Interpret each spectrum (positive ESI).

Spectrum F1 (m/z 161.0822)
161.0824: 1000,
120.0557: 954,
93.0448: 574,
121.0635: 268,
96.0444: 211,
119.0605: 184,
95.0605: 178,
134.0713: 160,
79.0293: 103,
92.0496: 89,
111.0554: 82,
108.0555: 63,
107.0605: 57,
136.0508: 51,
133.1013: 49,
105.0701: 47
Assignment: Ion formula C8H9N4+; adduct and structure open. Eluted at 0.4 min.
Peak formulas, by exact mass: m/z 161.0824 C8H9N4+ (precursor) | m/z 134.0713 C7H8N3+ (loss of HCN) | m/z 121.0635 C6H7N3+• | m/z 120.0557 C6H6N3+ (loss of C2H3N) | m/z 119.0605 C7H7N2+ (loss of CH2N2) | m/z 108.0555 C5H6N3+ (loss of C3H3N) | m/z 107.0605 C6H7N2+ (loss of C2H2N2) | m/z 95.0605 C5H7N2+ (loss of C3H2N2) | m/z 93.0448 C5H5N2+ (loss of C3H4N2) | m/z 92.0496 C6H6N+ (loss of C2H3N3) | m/z 79.0293 C4H3N2+ (loss of C4H6N2)

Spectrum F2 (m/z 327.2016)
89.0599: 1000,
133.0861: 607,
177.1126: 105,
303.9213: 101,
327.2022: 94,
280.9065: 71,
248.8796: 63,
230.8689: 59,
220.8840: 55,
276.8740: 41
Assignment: [M+H]+ of C14H30O8: heptaethylene glycol, OCCOCCOCCOCCOCCOCCOCCO. Class: Organooxygen compounds. Eluted at 0.5 min.
Possible structures for C14H30O8 [M+H]+ (probability): heptaethylene glycol, OCCOCCOCCOCCOCCOCCOCCO, p=95% | other, p=5%
Peak formulas, by exact mass: m/z 327.2022 C14H31O8+ (precursor) | m/z 177.1126 C8H17O4+ (piece *CCOCCOCCOCCO) | m/z 133.0861 C6H13O3+ (piece *CCOCCOCCO) | m/z 89.0599 C4H9O2+ (piece *CCOCCO)

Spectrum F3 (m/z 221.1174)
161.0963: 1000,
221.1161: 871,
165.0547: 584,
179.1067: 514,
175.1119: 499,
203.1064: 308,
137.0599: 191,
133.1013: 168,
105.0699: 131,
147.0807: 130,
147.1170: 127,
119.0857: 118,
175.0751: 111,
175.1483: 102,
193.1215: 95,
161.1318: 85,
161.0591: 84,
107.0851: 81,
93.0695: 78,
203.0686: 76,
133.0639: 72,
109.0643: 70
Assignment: Likely formula C13H16O3 ([M+H]+, ion C13H17O3+). Eluted at 0.5 min.
Possible structures for C13H16O3 [M+H]+ (probability): CC(=O)C=CC12OC1(C)C=CC(=O)C2(C)C, p=15% | 7-tert-butyl-1-oxaspiro[4.5]deca-6,9-diene-2,8-dione, CC(C)(C)C1=CC2(C=CC1=O)CCC(=O)O2, p=5% | other, p=80%
Peak formulas, by exact mass: m/z 221.1161 C13H17O3+ (precursor) | m/z 203.1064 C13H15O2+ (loss of H2O) | m/z 179.1067 C11H15O2+ (loss of C2H2O) | m/z 175.1119 C12H15O+ (loss of CH2O2) | m/z 175.0751 C11H11O2+ (loss of C2H6O) | m/z 165.0547 C9H9O3+ (loss of C4H8) | m/z 161.0963 C11H13O+ (loss of C2H4O2) | m/z 161.0591 C10H9O2+ (loss of C3H8O) | m/z 147.1170 C11H15+ (loss of C2H2O3) | m/z 147.0807 C10H11O+ (loss of C3H6O2) | m/z 137.0599 C8H9O2+ (loss of C5H8O) | m/z 133.1013 C10H13+ (loss of C3H4O3) | m/z 133.0639 C9H9O+ (loss of C4H8O2) | m/z 119.0857 C9H11+ | m/z 109.0643 C7H9O+ | m/z 107.0851 C8H11+ | m/z 105.0699 C8H9+ | m/z 93.0695 C7H9+

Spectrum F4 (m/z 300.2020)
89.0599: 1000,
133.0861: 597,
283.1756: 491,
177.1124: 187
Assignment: [M+NH4]+ of C12H26O7: Hexaethylene glycol, OCCOCCOCCOCCOCCOCCO, or an isomer much like it. Class: Organooxygen compounds. Eluted at 0.5 min.
Possible structures for C12H26O7 [M+NH4]+ (probability): Hexaethylene glycol, OCCOCCOCCOCCOCCOCCO, p=47% | other, p=53%
Peak formulas, by exact mass: m/z 283.1756 C12H27O7+ (loss of NH3) | m/z 133.0861 C6H13O3+ | m/z 89.0599 C4H9O2+

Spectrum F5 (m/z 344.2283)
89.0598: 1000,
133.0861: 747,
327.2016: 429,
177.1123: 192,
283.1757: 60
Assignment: [M+NH4]+ of C14H30O8: heptaethylene glycol, OCCOCCOCCOCCOCCOCCOCCO, or an isomer much like it. Class: Organooxygen compounds. Eluted at 0.5 min.
Possible structures for C14H30O8 [M+NH4]+ (probability): heptaethylene glycol, OCCOCCOCCOCCOCCOCCOCCO, p=48% | other, p=52%
Peak formulas, by exact mass: m/z 327.2016 C14H31O8+ (loss of NH3) | m/z 283.1757 C12H27O7+ (loss of C2H7NO) | m/z 177.1123 C8H17O4+ | m/z 133.0861 C6H13O3+ | m/z 89.0598 C4H9O2+

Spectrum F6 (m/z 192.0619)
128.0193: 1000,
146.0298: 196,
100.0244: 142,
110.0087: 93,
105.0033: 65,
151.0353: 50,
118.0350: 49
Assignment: Unassigned. Eluted at 0.6 min.

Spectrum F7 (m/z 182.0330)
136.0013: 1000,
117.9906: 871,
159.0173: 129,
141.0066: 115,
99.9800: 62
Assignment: No confident match or formula. Eluted at 0.7 min.

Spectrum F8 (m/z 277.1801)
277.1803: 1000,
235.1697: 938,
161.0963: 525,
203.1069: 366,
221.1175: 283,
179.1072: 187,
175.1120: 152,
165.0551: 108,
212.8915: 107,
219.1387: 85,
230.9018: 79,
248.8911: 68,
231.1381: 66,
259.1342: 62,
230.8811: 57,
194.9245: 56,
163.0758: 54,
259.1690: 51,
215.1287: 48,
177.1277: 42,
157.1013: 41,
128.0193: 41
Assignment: Ion formula C17H25O3+; adduct and structure open. Eluted at 0.7 min.
Peak formulas, by exact mass: m/z 277.1803 C17H25O3+ (precursor) | m/z 259.1690 C17H23O2+ (loss of H2O) | m/z 235.1697 C15H23O2+ (loss of C2H2O) | m/z 231.1381 C15H19O2+ (loss of C2H6O) | m/z 221.1175 C13H17O3+ (loss of C4H8) | m/z 219.1387 C14H19O2+ (loss of C3H6O) | m/z 203.1069 C13H15O2+ (loss of C4H10O) | m/z 179.1072 C11H15O2+ (loss of C6H10O) | m/z 177.1277 C12H17O+ | m/z 175.1120 C12H15O+ | m/z 165.0551 C9H9O3+ | m/z 163.0758 C10H11O2+ | m/z 161.0963 C11H13O+ | m/z 157.1013 C12H13+

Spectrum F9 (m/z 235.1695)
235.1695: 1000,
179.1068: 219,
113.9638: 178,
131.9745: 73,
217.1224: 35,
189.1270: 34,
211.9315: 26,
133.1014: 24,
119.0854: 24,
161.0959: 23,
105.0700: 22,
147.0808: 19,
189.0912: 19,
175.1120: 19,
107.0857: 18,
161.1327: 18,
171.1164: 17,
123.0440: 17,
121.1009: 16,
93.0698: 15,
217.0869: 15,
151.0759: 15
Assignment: Ion formula C15H23O2+; adduct and structure open. Eluted at 0.8 min.
Peak formulas, by exact mass: m/z 235.1695 C15H23O2+ (precursor) | m/z 189.1270 C13H17O+ (loss of C2H6O) | m/z 179.1068 C11H15O2+ (loss of C4H8) | m/z 175.1120 C12H15O+ (loss of C3H8O) | m/z 171.1164 C13H15+ (loss of C2H8O2) | m/z 161.1327 C12H17+ (loss of C3H6O2) | m/z 161.0959 C11H13O+ (loss of C4H10O) | m/z 151.0759 C9H11O2+ (loss of C6H12) | m/z 147.0808 C10H11O+ (loss of C5H12O) | m/z 133.1014 C10H13+ | m/z 123.0440 C7H7O2+ | m/z 121.1009 C9H13+ | m/z 119.0854 C9H11+ | m/z 107.0857 C8H11+ | m/z 105.0700 C8H9+ | m/z 93.0698 C7H9+

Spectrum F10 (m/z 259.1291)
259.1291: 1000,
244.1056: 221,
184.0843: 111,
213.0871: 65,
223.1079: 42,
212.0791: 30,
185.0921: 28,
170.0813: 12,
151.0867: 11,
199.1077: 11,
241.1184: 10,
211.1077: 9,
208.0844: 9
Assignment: Likely formula C11H18N2O5 ([M+H]+, ion C11H19N2O5+). Eluted at 0.8 min.
Possible structures for C11H18N2O5 [M+H]+ (probability): aplysiapalythine C, CN=C1CC(O)(CO)CC(NCC(=O)O)=C1OC, p=29% | COC1=C(NC=C(O)CO)CC(O)(CO)CC1=N (in silico), p=6% | other, p=65%
Peak formulas, by exact mass: m/z 259.1291 C11H19N2O5+ (precursor) | m/z 244.1056 C10H16N2O5+• | m/z 241.1184 C11H17N2O4+ (loss of H2O) | m/z 223.1079 C11H15N2O3+ (loss of 2 H2O) | m/z 213.0871 C9H13N2O4+ (loss of C2H6O) | m/z 212.0791 C9H12N2O4+• | m/z 211.1077 C10H15N2O3+ (loss of CH4O2) | m/z 199.1077 C9H15N2O3+ (loss of C2H4O2) | m/z 185.0921 C8H13N2O3+ (loss of C3H6O2) | m/z 184.0843 C8H12N2O3+• | m/z 170.0813 C8H12NO3+ (loss of C3H7NO2) | m/z 151.0867 C8H11N2O+

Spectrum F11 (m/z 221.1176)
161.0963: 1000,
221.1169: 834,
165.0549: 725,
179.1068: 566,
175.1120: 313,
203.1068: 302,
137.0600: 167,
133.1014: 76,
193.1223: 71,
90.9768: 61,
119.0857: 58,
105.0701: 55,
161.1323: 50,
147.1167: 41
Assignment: Ion formula C13H17O3+; adduct and structure open. Eluted at 1.0 min.
Peak formulas, by exact mass: m/z 221.1169 C13H17O3+ (precursor) | m/z 203.1068 C13H15O2+ (loss of H2O) | m/z 193.1223 C12H17O2+ (loss of CO) | m/z 179.1068 C11H15O2+ (loss of C2H2O) | m/z 175.1120 C12H15O+ (loss of CH2O2) | m/z 165.0549 C9H9O3+ (loss of C4H8) | m/z 161.0963 C11H13O+ (loss of C2H4O2) | m/z 147.1167 C11H15+ (loss of C2H2O3) | m/z 137.0600 C8H9O2+ (loss of C5H8O) | m/z 133.1014 C10H13+ (loss of C3H4O3) | m/z 119.0857 C9H11+ | m/z 105.0701 C8H9+

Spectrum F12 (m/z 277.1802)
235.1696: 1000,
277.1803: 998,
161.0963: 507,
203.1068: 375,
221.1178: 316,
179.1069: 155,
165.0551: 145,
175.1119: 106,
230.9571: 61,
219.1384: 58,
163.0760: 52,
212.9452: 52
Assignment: Ion formula C17H25O3+; adduct and structure open. Eluted at 1.5 min.
Peak formulas, by exact mass: m/z 277.1803 C17H25O3+ (precursor) | m/z 235.1696 C15H23O2+ (loss of C2H2O) | m/z 221.1178 C13H17O3+ (loss of C4H8) | m/z 219.1384 C14H19O2+ (loss of C3H6O) | m/z 203.1068 C13H15O2+ (loss of C4H10O) | m/z 179.1069 C11H15O2+ (loss of C6H10O) | m/z 175.1119 C12H15O+ | m/z 165.0551 C9H9O3+ | m/z 163.0760 C10H11O2+ | m/z 161.0963 C11H13O+

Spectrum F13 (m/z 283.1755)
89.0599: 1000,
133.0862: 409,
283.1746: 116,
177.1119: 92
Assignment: Formula C12H26O7, ion [M+H]+. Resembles Hexaethylene glycol (OCCOCCOCCOCCOCCOCCO) but not peak for peak; possibly an isomer. (Organic oxygen compounds > Organooxygen compounds). Eluted at 1.8 min.
Peak formulas, by exact mass: m/z 283.1746 C12H27O7+ (precursor) | m/z 177.1119 C8H17O4+ | m/z 133.0862 C6H13O3+ | m/z 89.0599 C4H9O2+

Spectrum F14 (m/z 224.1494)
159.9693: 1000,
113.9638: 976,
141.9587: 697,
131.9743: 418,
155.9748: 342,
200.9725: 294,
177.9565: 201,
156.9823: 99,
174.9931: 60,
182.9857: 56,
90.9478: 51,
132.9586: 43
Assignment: No annotation. Eluted at 2.2 min.

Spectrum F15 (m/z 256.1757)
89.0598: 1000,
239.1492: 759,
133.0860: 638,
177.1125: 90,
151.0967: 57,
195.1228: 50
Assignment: [M+NH4]+ of C10H22O6: pentaethylene glycol, OCCOCCOCCOCCOCCO. Class: Organooxygen compounds. Eluted at 2.4 min.
Possible structures for C10H22O6 [M+NH4]+ (probability): pentaethylene glycol, OCCOCCOCCOCCOCCO, p=91% | other, p=9%
Peak formulas, by exact mass: m/z 239.1492 C10H23O6+ (loss of NH3) | m/z 195.1228 C8H19O5+ (piece *OCCOCCOCCOCCO) | m/z 177.1125 C8H17O4+ (piece *CCOCCOCCOCCO) | m/z 151.0967 C6H15O4+ (piece *OCCOCCOCCO) | m/z 133.0860 C6H13O3+ (piece *CCOCCOCCO) | m/z 89.0598 C4H9O2+ (piece *CCOCCO)

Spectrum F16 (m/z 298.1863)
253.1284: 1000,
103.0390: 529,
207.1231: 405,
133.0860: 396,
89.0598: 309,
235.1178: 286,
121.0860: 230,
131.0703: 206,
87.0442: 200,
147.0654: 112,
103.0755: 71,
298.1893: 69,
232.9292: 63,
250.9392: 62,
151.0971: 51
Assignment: Likely formula C12H24O7 ([M+NH4]+, ion C12H28NO7+). Class: Carboxylic acids and derivatives. Eluted at 2.5 min.
Possible structures for C12H24O7 [M+NH4]+ (probability): CCOC(=O)COCCOCCOCCOCCO, p=48% | other, p=52%
Peak formulas, by exact mass: m/z 298.1893 C12H28NO7+ (precursor) | m/z 253.1284 C10H21O7+ (loss of C2H7N) | m/z 235.1178 C10H19O6+ (loss of C2H9NO) | m/z 207.1231 C9H19O5+ (loss of C3H9NO2) | m/z 151.0971 C6H15O4+ | m/z 147.0654 C6H11O4+ | m/z 133.0860 C6H13O3+ | m/z 131.0703 C6H11O3+ | m/z 121.0860 C5H13O3+ | m/z 103.0755 C5H11O2+ | m/z 103.0390 C4H7O3+ | m/z 89.0598 C4H9O2+ | m/z 87.0442 C4H7O2+

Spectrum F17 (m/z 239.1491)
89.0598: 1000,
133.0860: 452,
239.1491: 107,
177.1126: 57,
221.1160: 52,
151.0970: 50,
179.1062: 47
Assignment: Ion formula C10H23O6+; adduct and structure open. Class: Organooxygen compounds. May be an in-source fragment. Eluted at 2.5 min.
Peak formulas, by exact mass: m/z 239.1491 C10H23O6+ (precursor) | m/z 177.1126 C8H17O4+ (loss of C2H6O2) | m/z 151.0970 C6H15O4+ (loss of C4H8O2) | m/z 133.0860 C6H13O3+ | m/z 89.0598 C4H9O2+

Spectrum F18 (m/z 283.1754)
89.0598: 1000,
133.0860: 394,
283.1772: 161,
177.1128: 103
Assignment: [M+H]+, C12H26O7, OCCOCCOCCOCCOCCOCCO, Hexaethylene glycol [level 2] Stereochemistry is not determined. Class: Organooxygen compounds. Eluted at 2.7 min.
Peak formulas, by exact mass: m/z 283.1772 C12H27O7+ (precursor) | m/z 177.1128 C8H17O4+ (piece *CCOCCOCCOCCO) | m/z 133.0860 C6H13O3+ (piece *CCOCCOCCO) | m/z 89.0598 C4H9O2+ (piece *CCOCCO)

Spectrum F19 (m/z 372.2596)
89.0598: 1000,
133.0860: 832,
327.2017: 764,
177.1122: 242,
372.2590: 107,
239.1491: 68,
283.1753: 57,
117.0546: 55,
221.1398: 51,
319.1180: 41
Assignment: Likely formula C16H34O8 ([M+NH4]+, ion C16H38NO8+). Class: Organooxygen compounds. Eluted at 2.9 min.
Possible structures for C16H34O8 [M+NH4]+ (probability): CCOCCOCCOCCOCCOCCOCCOCCO, p=20% | other, p=80%
Peak formulas, by exact mass: m/z 372.2590 C16H38NO8+ (precursor) | m/z 327.2017 C14H31O8+ (loss of C2H7N) | m/z 283.1753 C12H27O7+ (loss of C4H11NO) | m/z 239.1491 C10H23O6+ | m/z 177.1122 C8H17O4+ | m/z 133.0860 C6H13O3+ | m/z 117.0546 C5H9O3+ | m/z 89.0598 C4H9O2+

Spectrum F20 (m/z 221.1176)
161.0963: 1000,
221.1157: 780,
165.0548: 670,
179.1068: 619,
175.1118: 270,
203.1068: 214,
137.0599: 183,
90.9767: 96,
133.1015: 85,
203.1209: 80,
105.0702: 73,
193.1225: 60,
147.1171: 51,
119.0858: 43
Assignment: Not annotated. Eluted at 3.1 min.

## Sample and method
Source given for the study: environmental samples
MS platform: Q Exactive
Sample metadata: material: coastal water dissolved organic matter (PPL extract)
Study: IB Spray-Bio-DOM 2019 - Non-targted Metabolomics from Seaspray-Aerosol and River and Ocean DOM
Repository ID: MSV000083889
